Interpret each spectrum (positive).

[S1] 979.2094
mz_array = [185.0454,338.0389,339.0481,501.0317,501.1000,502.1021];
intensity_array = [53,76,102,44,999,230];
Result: Composition C44H44NaO24+; not identified further. Likely class: Flavonoids. Observed at 2.8 min.
Peak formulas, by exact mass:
  339.0481: C16H12NaO7+
  185.0454: C8H9O5+

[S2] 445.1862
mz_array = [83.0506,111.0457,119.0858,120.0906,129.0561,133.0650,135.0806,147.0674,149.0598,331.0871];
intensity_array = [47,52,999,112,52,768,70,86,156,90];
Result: Composition C24H29O8+; not identified further. Another ion of the same compound would help confirm this. Observed at 4.1 min.
Peak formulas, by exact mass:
  149.0598: C9H9O2+
  135.0806: C9H11O+
  133.0650: C9H9O+
  119.0858: C9H11+

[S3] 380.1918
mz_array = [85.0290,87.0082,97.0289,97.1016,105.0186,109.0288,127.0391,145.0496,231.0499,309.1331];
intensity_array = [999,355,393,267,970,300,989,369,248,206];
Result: C16H30NO9+; most likely C16H26O9 as [M+NH4]+. No structure assigned. Observed at 3.0 min.
Peak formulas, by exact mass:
  309.1331: C16H21O6+ (H9NO3 lost)
  145.0496: C6H9O4+
  127.0391: C6H7O3+
  109.0288: C6H5O2+
  105.0186: C3H5O4+
  97.1016: C7H13+
  97.0289: C5H5O2+
  87.0082: C3H3O3+
  85.0290: C4H5O2+

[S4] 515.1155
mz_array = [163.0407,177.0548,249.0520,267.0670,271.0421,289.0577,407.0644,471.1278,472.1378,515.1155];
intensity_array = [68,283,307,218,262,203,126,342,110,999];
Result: C23H24NaO12+; most likely C23H24O12 as [M+Na]+. No structure assigned. Observed at 3.3 min.
Chance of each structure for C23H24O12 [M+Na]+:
  O=C(O)CC(=O)OCC1OC(Oc2cccc(O)c2C(=O)OCc2ccccc2)C(O)C(O)C1O (in silico): 0.16
  none of these: 0.84
Peak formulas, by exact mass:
  515.1155: precursor
  471.1278: C22H24NaO10+ (CO2 lost)
  271.0421: C9H12NaO8+
  267.0670: C16H11O4+
  249.0520: C14H10NaO3+
  177.0548: C10H9O3+

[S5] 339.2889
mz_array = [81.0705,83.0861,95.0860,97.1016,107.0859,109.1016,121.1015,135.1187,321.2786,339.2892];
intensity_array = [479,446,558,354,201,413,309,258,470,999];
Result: Composition C21H39O3+; not identified further. Likely class: Glycerolipids. Observed at 5.6 min.
Peak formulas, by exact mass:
  339.2892: precursor
  321.2786: C21H37O2+ (H2O lost)
  121.1015: C9H13+
  109.1016: C8H13+
  107.0859: C8H11+
  97.1016: C7H13+
  95.0860: C7H11+
  83.0861: C6H11+
  81.0705: C6H9+

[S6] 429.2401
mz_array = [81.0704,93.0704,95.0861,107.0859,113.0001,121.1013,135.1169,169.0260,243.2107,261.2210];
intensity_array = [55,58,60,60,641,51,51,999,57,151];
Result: Composition C22H38O6P+; not identified further. Another ion of the same compound would help confirm this. Observed at 5.2 min.
Peak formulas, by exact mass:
  261.2210: C18H29O+ (C4H9O5P lost)
  243.2107: C18H27+ (C4H11O6P lost)
  169.0260: C4H10O5P+
  135.1169: C10H15+
  121.1013: C9H13+
  113.0001: CH6O4P+
  107.0859: C8H11+
  95.0861: C7H11+
  93.0704: C7H9+
  81.0704: C6H9+

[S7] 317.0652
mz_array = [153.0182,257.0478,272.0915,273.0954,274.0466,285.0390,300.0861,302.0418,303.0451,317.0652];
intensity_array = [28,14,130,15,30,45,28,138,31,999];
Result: Composition C16H13O7+; not identified further. Likely class: Flavonoids. Observed at 2.8 min.
Peak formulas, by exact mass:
  317.0652: precursor
  302.0418: C15H10O7+•
  285.0390: C15H9O6+ (CH4O lost)
  274.0466: C14H10O6+•
  153.0182: C7H5O4+ (C9H8O3 lost)

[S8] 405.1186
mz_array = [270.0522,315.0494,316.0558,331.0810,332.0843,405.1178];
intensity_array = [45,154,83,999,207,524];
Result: C20H21O9+; most likely C20H20O9 as [M+H]+. No structure assigned. Likely class: Flavonoids. Observed at 3.4 min.
Peak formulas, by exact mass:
  405.1178: precursor
  331.0810: C17H15O7+ (C3H6O2 lost)
  315.0494: C16H11O7+ (C4H10O2 lost)

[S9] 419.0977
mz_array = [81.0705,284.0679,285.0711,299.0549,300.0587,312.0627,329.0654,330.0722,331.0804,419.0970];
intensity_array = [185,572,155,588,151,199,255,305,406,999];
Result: Composition C20H19O10+; not identified further. Observed at 3.5 min.
Peak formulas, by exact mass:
  419.0970: precursor
  331.0804: C17H15O7+ (C3H4O3 lost)
  329.0654: C17H13O7+ (C3H6O3 lost)
  312.0627: C17H12O6+•
  299.0549: C16H11O6+ (C4H8O4 lost)
  284.0679: C16H12O5+•
  81.0705: C6H9+

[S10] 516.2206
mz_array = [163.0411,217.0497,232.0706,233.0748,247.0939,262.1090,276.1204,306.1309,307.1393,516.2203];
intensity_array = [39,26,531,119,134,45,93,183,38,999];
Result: C25H35NNaO9+; most likely C25H35NO9 as [M+Na]+. No structure assigned. Likely class: Benzene and substituted derivatives. Observed at 2.8 min.
Chance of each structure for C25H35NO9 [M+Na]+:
  COc1cc(C(NCCO)C(CO)Oc2c(OC)cc(C=CCO)cc2OC)cc(OC)c1OC: 0.44
  COc1cc(C(C(CO)Oc2c(OC)cc(C=CCO)cc2OC)N(C)CCO)cc(OC)c1O (in silico): 0.04
  none of these: 0.52
Peak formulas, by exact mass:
  516.2203: precursor
  307.1393: C13H23O8+
  306.1309: C14H21NNaO5+
  276.1204: C13H19NNaO4+
  262.1090: C14H16NO4+
  247.0939: C12H16NaO4+
  232.0706: C11H13NaO4+•
  217.0497: C12H9O4+

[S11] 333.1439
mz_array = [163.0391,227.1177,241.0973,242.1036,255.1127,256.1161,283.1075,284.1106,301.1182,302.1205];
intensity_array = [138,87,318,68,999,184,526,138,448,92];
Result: C17H21N2O5+; most likely C17H20N2O5 as [M+H]+. No structure assigned. Observed at 3.1 min.
Peak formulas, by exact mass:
  301.1182: C16H17N2O4+ (CH4O lost)
  283.1075: C16H15N2O3+ (CH6O2 lost)
  255.1127: C15H15N2O2+ (C2H6O3 lost)
  241.0973: C14H13N2O2+ (C3H8O3 lost)
  227.1177: C14H15N2O+ (C3H6O4 lost)
  163.0391: C9H7O3+ (C8H14N2O2 lost)

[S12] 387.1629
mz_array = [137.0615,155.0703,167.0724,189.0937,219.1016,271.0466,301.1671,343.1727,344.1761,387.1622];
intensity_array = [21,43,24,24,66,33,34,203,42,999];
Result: C16H28NaO9+; most likely C16H28O9 as [M+Na]+. No structure assigned. Another ion of the same compound would help confirm this. Observed at 3.3 min.
Peak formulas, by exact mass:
  387.1622: precursor
  343.1727: C15H28NaO7+ (CO2 lost)
  219.1016: C13H15O3+ (C3H13NaO6 lost)
  155.0703: C8H11O3+

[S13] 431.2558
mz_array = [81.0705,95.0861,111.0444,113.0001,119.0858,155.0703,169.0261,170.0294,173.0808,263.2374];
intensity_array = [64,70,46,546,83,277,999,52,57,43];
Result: Composition C22H40O6P+; not identified further. Another ion of the same compound would help confirm this. Observed at 5.4 min.
Peak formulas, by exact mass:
  263.2374: C18H31O+ (C4H9O5P lost)
  169.0261: C4H10O5P+
  155.0703: C8H11O3+
  119.0858: C9H11+
  113.0001: CH6O4P+
  111.0444: C6H7O2+
  95.0861: C7H11+
  81.0705: C6H9+

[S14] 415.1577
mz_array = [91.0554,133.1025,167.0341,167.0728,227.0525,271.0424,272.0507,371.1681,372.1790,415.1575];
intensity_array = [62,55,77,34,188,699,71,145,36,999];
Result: C17H28NaO10+; most likely C17H28O10 as [M+Na]+. No structure assigned. Observed at 3.5 min.
Chance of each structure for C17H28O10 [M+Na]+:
  CCCCCCCC(=O)OC1OC(COC(=O)CC(=O)O)C(O)C(O)C1O (in silico): 0.19
  none of these: 0.81
Peak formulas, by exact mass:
  415.1575: precursor
  371.1681: C16H28NaO8+ (CO2 lost)
  271.0424: C9H12NaO8+ (C8H16O2 lost)
  227.0525: C8H12NaO6+ (C9H16O4 lost)
  167.0341: C8H7O4+
  91.0554: C7H7+

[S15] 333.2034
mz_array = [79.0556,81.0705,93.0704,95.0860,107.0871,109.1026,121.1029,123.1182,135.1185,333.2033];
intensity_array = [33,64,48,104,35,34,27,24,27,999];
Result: C18H30NaO4+; most likely C18H30O4 as [M+Na]+. No structure assigned. Another ion of the same compound would help confirm this. Observed at 4.9 min.
Peak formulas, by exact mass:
  333.2033: precursor
  95.0860: C7H11+
  93.0704: C7H9+
  81.0705: C6H9+

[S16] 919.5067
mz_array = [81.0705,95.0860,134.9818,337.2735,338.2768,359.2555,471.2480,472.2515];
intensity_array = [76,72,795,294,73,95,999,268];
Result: Composition C44H82NaO14P2+; not identified further. Observed at 5.4 min.
Peak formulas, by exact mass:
  359.2555: C21H36NaO3+
  134.9818: CH5NaO4P+
  95.0860: C7H11+
  81.0705: C6H9+

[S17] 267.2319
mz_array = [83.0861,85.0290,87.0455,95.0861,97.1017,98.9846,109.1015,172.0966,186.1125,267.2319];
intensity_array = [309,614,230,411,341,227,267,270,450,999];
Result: Composition C17H31O2+; not identified further. Observed at 5.7 min.
Peak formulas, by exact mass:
  267.2319: precursor
  109.1015: C8H13+ (C9H18O2 lost)
  97.1017: C7H13+ (C10H18O2 lost)
  95.0861: C7H11+ (C10H20O2 lost)
  85.0290: C4H5O2+ (C13H26 lost)
  83.0861: C6H11+ (C11H20O2 lost)

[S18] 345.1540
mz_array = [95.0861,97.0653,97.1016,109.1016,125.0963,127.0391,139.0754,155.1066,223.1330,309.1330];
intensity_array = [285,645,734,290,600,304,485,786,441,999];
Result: Composition C16H25O8+; not identified further. Observed at 3.0 min.
Peak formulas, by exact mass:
  309.1330: C16H21O6+ (2 H2O lost)
  223.1330: C13H19O3+ (C3H6O5 lost)
  155.1066: C9H15O2+ (C7H10O6 lost)
  139.0754: C8H11O2+
  127.0391: C6H7O3+
  125.0963: C8H13O+
  109.1016: C8H13+
  97.1016: C7H13+
  97.0653: C6H9O+
  95.0861: C7H11+

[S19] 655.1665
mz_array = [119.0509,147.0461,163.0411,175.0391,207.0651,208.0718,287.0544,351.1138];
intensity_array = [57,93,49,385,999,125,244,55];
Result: Composition C32H31O15+; not identified further. Likely class: Flavonoids. Observed at 3.3 min.
Peak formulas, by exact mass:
  287.0544: C15H11O6+
  207.0651: C11H11O4+
  175.0391: C10H7O3+

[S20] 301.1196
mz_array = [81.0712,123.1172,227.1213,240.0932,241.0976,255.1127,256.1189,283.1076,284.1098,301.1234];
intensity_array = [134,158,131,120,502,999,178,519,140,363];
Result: Composition C16H17N2O4+; not identified further. Possibly formed in the source. Observed at 3.1 min.
Peak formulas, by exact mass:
  283.1076: C16H15N2O3+ (H2O lost)
  255.1127: C15H15N2O2+ (CH2O2 lost)
  241.0976: C14H13N2O2+ (C2H4O2 lost)

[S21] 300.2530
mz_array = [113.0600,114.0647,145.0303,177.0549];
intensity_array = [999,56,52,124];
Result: Composition C17H34NO3+; not identified further. Observed at 4.6 min.
Peak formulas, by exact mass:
  113.0600: C6H9O2+ (C11H25NO lost)

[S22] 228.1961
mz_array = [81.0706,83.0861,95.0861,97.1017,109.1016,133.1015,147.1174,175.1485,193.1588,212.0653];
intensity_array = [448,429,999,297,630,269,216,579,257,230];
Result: Composition C13H26NO2+; not identified further. Likely class: Fatty Acyls. Observed at 4.1 min.
Peak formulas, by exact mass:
  193.1588: C13H21O+ (H2O + NH3 lost)
  175.1485: C13H19+ (2 H2O + NH3 lost)
  147.1174: C11H15+ (C2H11NO2 lost)
  133.1015: C10H13+ (C3H13NO2 lost)
  109.1016: C8H13+ (C5H13NO2 lost)
  97.1017: C7H13+ (C6H13NO2 lost)
  95.0861: C7H11+ (C6H15NO2 lost)
  83.0861: C6H11+ (C7H15NO2 lost)
  81.0706: C6H9+ (C7H17NO2 lost)

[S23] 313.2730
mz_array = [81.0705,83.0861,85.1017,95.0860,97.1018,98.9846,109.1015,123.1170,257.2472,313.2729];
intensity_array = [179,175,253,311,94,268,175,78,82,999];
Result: Composition C19H37O3+; not identified further. Possibly formed in the source. Observed at 5.2 min.
Peak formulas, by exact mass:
  313.2729: precursor
  257.2472: C16H33O2+ (C3H4O lost)
  123.1170: C9H15+ (C10H22O3 lost)
  109.1015: C8H13+
  97.1018: C7H13+
  95.0860: C7H11+
  85.1017: C6H13+
  83.0861: C6H11+
  81.0705: C6H9+

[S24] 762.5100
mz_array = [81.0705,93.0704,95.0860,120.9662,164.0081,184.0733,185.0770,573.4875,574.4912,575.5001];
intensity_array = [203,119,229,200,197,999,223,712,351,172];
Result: Level 4: C43H73NO8P+. Observed at 5.6 min.
Peak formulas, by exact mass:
  573.4875: C37H65O4+ (C6H8NO4P lost)
  184.0733: C5H15NO4P+
  95.0860: C7H11+
  93.0704: C7H9+
  81.0705: C6H9+

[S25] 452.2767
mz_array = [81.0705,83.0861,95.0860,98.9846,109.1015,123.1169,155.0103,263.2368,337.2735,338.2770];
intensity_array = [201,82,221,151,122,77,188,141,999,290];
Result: Composition C21H43NO7P+; not identified further. Likely class: Glycerophospholipids. Observed at 5.3 min.
Peak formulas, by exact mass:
  263.2368: C18H31O+ (C3H12NO6P lost)
  155.0103: C3H8O5P+
  123.1169: C9H15+
  109.1015: C8H13+
  98.9846: H4O4P+
  95.0860: C7H11+
  83.0861: C6H11+
  81.0705: C6H9+

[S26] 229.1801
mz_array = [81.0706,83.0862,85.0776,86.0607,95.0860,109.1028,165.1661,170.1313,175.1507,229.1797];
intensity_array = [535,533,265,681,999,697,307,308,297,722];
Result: C13H25O3+; most likely C13H24O3 as [M+H]+. No structure assigned. Observed at 4.5 min.
Chance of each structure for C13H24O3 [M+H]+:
  12-keto tridecanoic acid, CC(=O)CCCCCCCCCCC(=O)O: 0.19
  none of these: 0.81
Peak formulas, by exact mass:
  229.1797: precursor
  95.0860: C7H11+ (C6H14O3 lost)
  83.0862: C6H11+ (C7H14O3 lost)
  81.0706: C6H9+ (C7H16O3 lost)

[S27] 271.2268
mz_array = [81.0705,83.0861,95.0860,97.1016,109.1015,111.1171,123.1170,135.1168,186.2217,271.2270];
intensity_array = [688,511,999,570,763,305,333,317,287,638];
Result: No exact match. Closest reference: 8-hydroxy-8-(3-octyloxiran-2-yl)octanoic acid, CCCCCCCCC1OC1C(O)CCCCCCC(=O)O ([M+H]+ 315.2530), shifted by -44.0262 (-C2H4O). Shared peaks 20, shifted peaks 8. That gives C16H30O3 ([M+H]+). Treat the relationship as a lead only. Observed at 5.2 min.
Peak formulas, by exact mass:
  271.2270: precursor
  135.1168: C10H15+ (C6H16O3 lost)
  123.1170: C9H15+ (C7H16O3 lost)
  111.1171: C8H15+ (C8H16O3 lost)
  109.1015: C8H13+ (C8H18O3 lost)
  97.1016: C7H13+ (C9H18O3 lost)
  95.0860: C7H11+ (C9H20O3 lost)
  83.0861: C6H11+ (C10H20O3 lost)
  81.0705: C6H9+ (C10H22O3 lost)

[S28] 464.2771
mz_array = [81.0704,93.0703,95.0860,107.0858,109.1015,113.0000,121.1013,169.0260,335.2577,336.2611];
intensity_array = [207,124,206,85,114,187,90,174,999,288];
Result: C22H43NO7P+; most likely C22H39O7P as [M+NH4]+. No structure assigned. Likely class: Glycerophospholipids. Observed at 5.2 min.
Chance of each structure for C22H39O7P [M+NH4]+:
  CCC=CCC=CCC=CCCCCCCCC(=O)OCC(O)COP(=O)(O)OC (in silico): 0.16
  CCC=CCC=CCC=CCCCCCCCC(=O)OC(CO)COP(=O)(O)OC (in silico): 0.03
  none of these: 0.81
Peak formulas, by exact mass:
  335.2577: C21H35O3+ (CH8NO4P lost)
  169.0260: C4H10O5P+
  121.1013: C9H13+
  113.0000: CH6O4P+
  109.1015: C8H13+
  107.0858: C8H11+
  95.0860: C7H11+
  93.0703: C7H9+
  81.0704: C6H9+

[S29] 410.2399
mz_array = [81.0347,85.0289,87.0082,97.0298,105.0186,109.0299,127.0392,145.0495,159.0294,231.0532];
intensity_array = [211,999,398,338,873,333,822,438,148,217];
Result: C18H36NO9+; most likely C18H32O9 as [M+NH4]+. No structure assigned. Likely class: Fatty Acyls. Observed at 4.0 min.
Chance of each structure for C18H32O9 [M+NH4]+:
  CCCCCCCCCOC1OC(COC(=O)CC(=O)O)C(O)C(O)C1O (in silico): 0.13
  none of these: 0.87
Peak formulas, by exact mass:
  159.0294: C6H7O5+
  145.0495: C6H9O4+
  127.0392: C6H7O3+
  105.0186: C3H5O4+
  87.0082: C3H3O3+
  85.0289: C4H5O2+

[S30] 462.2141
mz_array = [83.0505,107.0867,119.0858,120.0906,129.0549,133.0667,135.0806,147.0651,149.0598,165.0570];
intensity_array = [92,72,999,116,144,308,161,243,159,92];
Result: C24H32NO8+; most likely C24H28O8 as [M+NH4]+. No structure assigned. Observed at 4.1 min.
Peak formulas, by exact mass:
  149.0598: C9H9O2+
  147.0651: C6H11O4+
  135.0806: C9H11O+
  129.0549: C6H9O3+
  119.0858: C9H11+
  107.0867: C8H11+

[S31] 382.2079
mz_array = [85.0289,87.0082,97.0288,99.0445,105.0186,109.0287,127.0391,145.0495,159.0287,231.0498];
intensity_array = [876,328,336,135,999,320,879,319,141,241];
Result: C16H32NO9+; most likely C16H28O9 as [M+NH4]+. No structure assigned. Likely class: Fatty Acyls. Observed at 3.3 min.
Peak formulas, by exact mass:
  159.0287: C6H7O5+
  145.0495: C6H9O4+
  127.0391: C6H7O3+
  109.0287: C6H5O2+
  105.0186: C3H5O4+
  99.0445: C5H7O2+
  97.0288: C5H5O2+
  87.0082: C3H3O3+
  85.0289: C4H5O2+

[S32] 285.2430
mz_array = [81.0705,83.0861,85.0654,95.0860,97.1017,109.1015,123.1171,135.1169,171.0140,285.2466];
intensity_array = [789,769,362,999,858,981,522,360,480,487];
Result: Composition C17H33O3+; not identified further. Observed at 5.4 min.
Peak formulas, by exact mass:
  135.1169: C10H15+ (C7H18O3 lost)
  123.1171: C9H15+ (C8H18O3 lost)
  109.1015: C8H13+ (C9H20O3 lost)
  97.1017: C7H13+ (C10H20O3 lost)
  95.0860: C7H11+ (C10H22O3 lost)
  85.0654: C5H9O+
  83.0861: C6H11+
  81.0705: C6H9+

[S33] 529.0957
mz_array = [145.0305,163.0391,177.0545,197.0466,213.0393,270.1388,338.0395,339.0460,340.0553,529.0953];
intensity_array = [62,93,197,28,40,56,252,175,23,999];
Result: C23H22NaO13+; most likely C23H22O13 as [M+Na]+. No structure assigned. Likely class: Flavonoids. Observed at 3.1 min.
Peak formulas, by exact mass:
  529.0953: precursor
  338.0395: C16H11NaO7+•
  213.0393: C9H9O6+
  177.0545: C10H9O3+
  163.0391: C9H7O3+

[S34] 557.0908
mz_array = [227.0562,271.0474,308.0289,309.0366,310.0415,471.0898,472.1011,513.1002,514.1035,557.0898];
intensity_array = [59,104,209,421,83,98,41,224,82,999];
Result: Level 3: related to the [M+Na]+ ion of Quercetin 3-O-malonylglucoside, O=C(O)CC(=O)OCC1OC(Oc2c(-c3ccc(O)c(O)c3)oc3cc(O)cc(O)c3c2=O)C(O)C(O)C1O, with -O (-15.9949 Da). 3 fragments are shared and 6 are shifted. That gives C24H22O14 ([M+Na]+). The scaffold is a hypothesis. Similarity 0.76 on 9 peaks. Observed at 2.9 min.
Peak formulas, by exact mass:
  557.0898: precursor
  513.1002: C23H22NaO12+ (CO2 lost)
  471.0898: C21H20NaO11+ (C3H2O3 lost)
  309.0366: C15H10NaO6+
  308.0289: C15H9NaO6+•
  227.0562: C10H11O6+

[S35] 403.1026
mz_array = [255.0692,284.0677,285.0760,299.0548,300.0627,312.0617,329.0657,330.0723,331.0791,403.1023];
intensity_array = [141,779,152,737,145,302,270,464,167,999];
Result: C20H19O9+; most likely C20H18O9 as [M+H]+. No structure assigned. Likely class: Flavonoids. Observed at 3.9 min.
Peak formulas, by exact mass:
  403.1023: precursor
  329.0657: C17H13O7+ (C3H6O2 lost)
  300.0627: C16H12O6+•
  299.0548: C16H11O6+ (C4H8O3 lost)
  285.0760: C16H13O5+ (C4H6O4 lost)
  284.0677: C16H12O5+•

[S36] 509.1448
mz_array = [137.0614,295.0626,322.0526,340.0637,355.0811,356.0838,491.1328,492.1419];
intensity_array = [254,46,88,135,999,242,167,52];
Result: Level 4: C21H17FN10O5 | [M+H]+. Observed at 3.5 min.
Peak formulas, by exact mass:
  491.1328: C21H16FN10O4+ (H2O lost)
  137.0614: C5H10FO3+

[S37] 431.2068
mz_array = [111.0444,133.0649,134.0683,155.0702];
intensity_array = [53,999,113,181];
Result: C24H31O7+; most likely C24H30O7 as [M+H]+. No structure assigned. Likely class: Benzene and substituted derivatives. Observed at 4.7 min.
Peak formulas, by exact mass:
  155.0702: C8H11O3+
  133.0649: C9H9O+
  111.0444: C6H7O2+

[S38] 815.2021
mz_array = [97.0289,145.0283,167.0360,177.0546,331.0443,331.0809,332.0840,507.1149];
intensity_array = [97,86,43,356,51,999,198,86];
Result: COc1cc(-c2cc(=O)c3c(O)cc(OC4OC(C(=O)O)C(O)C(O)C4OC4OC(COC(=O)C=Cc5ccc(O)cc5)C(O)C(O)C4O)cc3o2)cc(OC)c1O or a close isomer (C38H38O20, [M+H]+). Likely class: Flavonoids. Observed at 3.1 min.
Peak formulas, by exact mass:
  507.1149: C23H23O13+
  331.0809: C17H15O7+
  331.0443: C16H11O8+
  177.0546: C10H9O3+
  145.0283: C9H5O2+
  97.0289: C5H5O2+

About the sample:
Species: Zea mays
Instrument: Q-Exactive
Run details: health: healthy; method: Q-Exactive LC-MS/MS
Study: 3D-Maize I
MassIVE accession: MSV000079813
